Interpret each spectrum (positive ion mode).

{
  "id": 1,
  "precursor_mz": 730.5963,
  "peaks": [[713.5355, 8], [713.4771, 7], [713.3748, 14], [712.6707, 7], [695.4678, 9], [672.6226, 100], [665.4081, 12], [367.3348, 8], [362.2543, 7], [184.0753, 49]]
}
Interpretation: Unknown. RT = 8.9 min

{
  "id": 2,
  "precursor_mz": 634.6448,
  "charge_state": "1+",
  "peaks": [[634.6493, 100, "C42H84NO2+ (precursor)"], [616.6385, 27, "C42H82NO+"], [368.3886, 6, "C24H50NO+"], [284.2945, 3, "C18H38NO+"], [268.2999, 2, "C18H38N+"], [266.2839, 16, "C18H36N+"]]
}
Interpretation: The ion is C42H84NO2+. Estimated probability 1.00. RT = 8.9 min.
Chance of each structure for C42H83NO2 [M+H]+: N-[(E,2S,3R)-3-hydroxyoctadec-4-en-2-yl]tetracosanamide, CCCCCCCCCCCCCC=CC(O)C(C)NC(=O)CCCCCCCCCCCCCCCCCCCCCCC (0.30); not listed (0.70)

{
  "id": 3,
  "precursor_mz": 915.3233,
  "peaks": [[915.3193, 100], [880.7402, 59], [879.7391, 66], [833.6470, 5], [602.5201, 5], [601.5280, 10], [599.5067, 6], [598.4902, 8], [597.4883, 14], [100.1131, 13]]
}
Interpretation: Not annotated. RT = 9.0 min

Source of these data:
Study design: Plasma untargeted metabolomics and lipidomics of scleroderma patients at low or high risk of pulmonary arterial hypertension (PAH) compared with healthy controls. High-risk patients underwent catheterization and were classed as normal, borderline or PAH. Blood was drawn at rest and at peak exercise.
This injection: run type: pooled QC; method: reversed-phase LC-MS, positive mode, QTOF
Study: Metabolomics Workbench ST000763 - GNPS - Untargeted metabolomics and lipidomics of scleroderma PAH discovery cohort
